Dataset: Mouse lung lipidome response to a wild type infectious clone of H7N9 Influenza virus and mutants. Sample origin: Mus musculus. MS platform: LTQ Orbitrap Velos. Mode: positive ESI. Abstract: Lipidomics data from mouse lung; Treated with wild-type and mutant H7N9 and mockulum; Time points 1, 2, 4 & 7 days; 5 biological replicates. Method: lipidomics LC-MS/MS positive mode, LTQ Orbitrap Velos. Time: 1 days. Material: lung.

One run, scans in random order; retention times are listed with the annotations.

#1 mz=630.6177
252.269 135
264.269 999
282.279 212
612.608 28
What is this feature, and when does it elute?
Likely formula C42H81NO3 ([M+H-H2O]+, ion C42H80NO2+). Estimated probability 1.00. Observed at 62.8 min.
Peak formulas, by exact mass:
252.269 = C17H34N+
264.269 = C18H34N+
282.279 = C18H36NO+

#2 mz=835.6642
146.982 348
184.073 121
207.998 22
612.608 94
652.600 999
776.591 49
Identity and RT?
Likely formula C47H93N2O6P ([M+Na]+, ion C47H93N2NaO6P+). Estimated probability 0.96. Observed at 65.4 min.
Peak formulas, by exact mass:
146.982 = C2H5NaO4P+
776.591 = C44H84NNaO6P+ (C3H9N lost)

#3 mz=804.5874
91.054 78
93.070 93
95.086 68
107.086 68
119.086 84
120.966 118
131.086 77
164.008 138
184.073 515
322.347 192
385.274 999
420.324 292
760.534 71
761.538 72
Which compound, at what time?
The ion is C47H83NO7P+. Estimated probability 1.00. Observed at 59.7 min.
Peak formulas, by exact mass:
91.054 = C7H7+
93.070 = C7H9+
95.086 = C7H11+
107.086 = C8H11+
119.086 = C9H11+
131.086 = C10H11+
184.073 = C5H15NO4P+
322.347 = C22H44N+
385.274 = C25H37O3+

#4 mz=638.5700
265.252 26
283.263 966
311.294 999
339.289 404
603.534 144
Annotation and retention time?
Fragments are those of a diacylglycerol. Mass fits DG 18:1_18:1, C39H72O5, as [M+NH4]+. Double-bond positions are not determined. Observed at 60.4 min.
Peak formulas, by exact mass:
283.263 = C18H35O2+
311.294 = C20H39O2+
339.289 = C21H39O3+
603.534 = C39H71O4+ (H2O + NH3 lost)

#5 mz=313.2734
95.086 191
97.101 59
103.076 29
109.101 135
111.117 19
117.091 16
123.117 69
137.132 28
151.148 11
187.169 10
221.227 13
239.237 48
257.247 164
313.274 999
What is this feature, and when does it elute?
The ion is C19H37O3+. Estimated probability 1.00. Observed at 59.7 min.
Peak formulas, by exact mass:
95.086 = C7H11+
97.101 = C7H13+
103.076 = C5H11O2+
109.101 = C8H13+
111.117 = C8H15+
117.091 = C6H13O2+ (C13H24O lost)
123.117 = C9H15+ (C10H22O3 lost)
137.132 = C10H17+ (C9H20O3 lost)
151.148 = C11H19+ (C8H18O3 lost)
187.169 = C11H23O2+ (C8H14O lost)
221.227 = C16H29+ (C3H8O3 lost)
239.237 = C16H31O+ (C3H6O2 lost)
257.247 = C16H33O2+ (C3H4O lost)
313.274 = precursor

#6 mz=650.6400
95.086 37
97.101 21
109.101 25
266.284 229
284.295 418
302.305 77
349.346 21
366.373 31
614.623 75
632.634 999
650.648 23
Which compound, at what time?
Likely formula C42H83NO3 ([M+H]+, ion C42H84NO3+). Estimated probability 1.00. Observed at 63.7 min.
Peak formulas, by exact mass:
266.284 = C18H36N+
284.295 = C18H38NO+
302.305 = C18H40NO2+
614.623 = C42H80NO+ (2 H2O lost)
632.634 = C42H82NO2+ (H2O lost)
650.648 = precursor

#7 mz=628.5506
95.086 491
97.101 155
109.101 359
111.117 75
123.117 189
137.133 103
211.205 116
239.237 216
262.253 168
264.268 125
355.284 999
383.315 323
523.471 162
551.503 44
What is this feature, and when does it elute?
Likely formula C37H70O6 ([M+NH4]+, ion C37H74NO6+). Estimated probability 0.95. Observed at 61.9 min.
Peak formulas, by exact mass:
95.086 = C7H11+
97.101 = C7H13+
109.101 = C8H13+
111.117 = C8H15+
123.117 = C9H15+
137.133 = C10H17+
211.205 = C14H27O+
239.237 = C16H31O+
262.253 = C18H32N+
264.268 = C18H34N+
355.284 = C21H39O4+
383.315 = C23H43O4+
523.471 = C33H63O4+ (C4H11NO2 lost)
551.503 = C35H67O4+ (C2H7NO2 lost)

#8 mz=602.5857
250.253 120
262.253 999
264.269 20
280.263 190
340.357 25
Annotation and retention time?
The ion is C40H76NO2+. Estimated probability 1.00. Observed at 61.2 min.
Peak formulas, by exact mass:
250.253 = C17H32N+
262.253 = C18H32N+
280.263 = C18H34NO+

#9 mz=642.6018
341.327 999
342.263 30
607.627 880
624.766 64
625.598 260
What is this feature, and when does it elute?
The ion is C39H80NO5+. Estimated probability 0.96. Observed at 64.4 min.

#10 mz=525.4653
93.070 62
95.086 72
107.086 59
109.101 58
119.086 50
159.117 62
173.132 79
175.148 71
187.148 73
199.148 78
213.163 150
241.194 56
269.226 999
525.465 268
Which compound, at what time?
The ion is C36H61O2+. Estimated probability 1.00. Observed at 65.5 min.
Peak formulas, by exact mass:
93.070 = C7H9+
95.086 = C7H11+
107.086 = C8H11+
109.101 = C8H13+
119.086 = C9H11+
159.117 = C12H15+
173.132 = C13H17+
175.148 = C13H19+
187.148 = C14H19+
199.148 = C15H19+
213.163 = C16H21+
241.194 = C18H25+
269.226 = C20H29+
525.465 = precursor

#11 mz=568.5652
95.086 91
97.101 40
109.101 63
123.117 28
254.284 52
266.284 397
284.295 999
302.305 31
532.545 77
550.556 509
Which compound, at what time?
Likely formula C36H73NO3 ([M+H]+, ion C36H74NO3+). Estimated probability 1.00. Observed at 58.6 min.
Peak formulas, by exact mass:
95.086 = C7H11+
97.101 = C7H13+
109.101 = C8H13+
254.284 = C17H36N+
266.284 = C18H36N+
284.295 = C18H38NO+
532.545 = C36H70NO+ (2 H2O lost)
550.556 = C36H72NO2+ (H2O lost)

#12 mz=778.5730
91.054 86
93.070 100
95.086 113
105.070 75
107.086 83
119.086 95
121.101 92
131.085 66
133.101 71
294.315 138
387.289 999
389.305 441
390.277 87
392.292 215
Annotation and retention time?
The ion is C45H81NO7P+. Likely class: Glycerophospholipids. Estimated probability 1.00. Observed at 57.7 min.
Peak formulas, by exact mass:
91.054 = C7H7+
93.070 = C7H9+
95.086 = C7H11+
105.070 = C8H9+
107.086 = C8H11+
119.086 = C9H11+
121.101 = C9H13+
131.085 = C10H11+
133.101 = C10H13+
294.315 = C20H40N+
387.289 = C25H39O3+
389.305 = C25H41O3+
390.277 = C20H41NO4P+
392.292 = C20H43NO4P+

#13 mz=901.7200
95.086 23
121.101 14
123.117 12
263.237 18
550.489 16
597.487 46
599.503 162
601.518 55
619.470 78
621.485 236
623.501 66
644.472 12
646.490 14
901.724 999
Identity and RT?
Likely formula C57H98O6 ([M+Na]+, ion C57H98NaO6+). Likely class: Glycerolipids. Estimated probability 0.96. Observed at 68.9 min.
Peak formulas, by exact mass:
95.086 = C7H11+
121.101 = C9H13+
123.117 = C9H15+
263.237 = C18H31O+
901.724 = precursor

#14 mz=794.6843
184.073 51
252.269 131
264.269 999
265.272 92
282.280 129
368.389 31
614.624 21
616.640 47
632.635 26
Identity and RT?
Likely formula C48H93NO8 ([M+H-H2O]+, ion C48H92NO7+). Estimated probability 0.99. Observed at 62.7 min.
Peak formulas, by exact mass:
252.269 = C17H34N+
264.269 = C18H34N+
282.280 = C18H36NO+
616.640 = C42H82NO+ (C6H10O6 lost)

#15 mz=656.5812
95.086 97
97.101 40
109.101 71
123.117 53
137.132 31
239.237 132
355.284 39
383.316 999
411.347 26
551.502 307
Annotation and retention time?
Likely formula C39H74O6 ([M+NH4]+, ion C39H78NO6+). Estimated probability 0.99. Observed at 64.0 min.
Peak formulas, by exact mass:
95.086 = C7H11+
109.101 = C8H13+
123.117 = C9H15+
239.237 = C16H31O+
383.316 = C23H43O4+
551.502 = C35H67O4+ (C4H11NO2 lost)

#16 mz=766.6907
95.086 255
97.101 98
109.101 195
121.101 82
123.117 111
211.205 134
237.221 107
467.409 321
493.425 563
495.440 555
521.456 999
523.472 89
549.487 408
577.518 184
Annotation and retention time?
Level 3: TG 44:1 | C47H88O6 | [M+NH4]+. Observed at 68.0 min.
Peak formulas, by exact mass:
95.086 = C7H11+
97.101 = C7H13+
109.101 = C8H13+
121.101 = C9H13+
123.117 = C9H15+
211.205 = C14H27O+
237.221 = C16H29O+
467.409 = C29H55O4+
493.425 = C31H57O4+
495.440 = C31H59O4+
521.456 = C33H61O4+
523.472 = C33H63O4+
549.487 = C35H65O4+
577.518 = C37H69O4+ (C10H23NO2 lost)

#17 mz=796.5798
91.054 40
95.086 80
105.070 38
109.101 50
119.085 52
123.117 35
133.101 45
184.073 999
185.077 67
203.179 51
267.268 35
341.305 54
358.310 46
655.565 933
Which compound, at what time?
The ion is C45H83NO8P+. Estimated probability 0.99. Observed at 57.7 min.
Peak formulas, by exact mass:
91.054 = C7H7+
95.086 = C7H11+
109.101 = C8H13+
119.085 = C9H11+
133.101 = C10H13+
184.073 = C5H15NO4P+
203.179 = C15H23+
341.305 = C21H41O3+
358.310 = C24H40NO+
655.565 = C43H75O4+ (C2H8NO4P lost)

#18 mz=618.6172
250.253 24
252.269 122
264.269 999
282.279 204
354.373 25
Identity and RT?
Level 3: Cer 18:1;O2/23:0 | C41H81NO3 | [M+H-H2O]+. Observed at 64.0 min.
Peak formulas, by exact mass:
252.269 = C17H34N+
264.269 = C18H34N+
282.279 = C18H36NO+
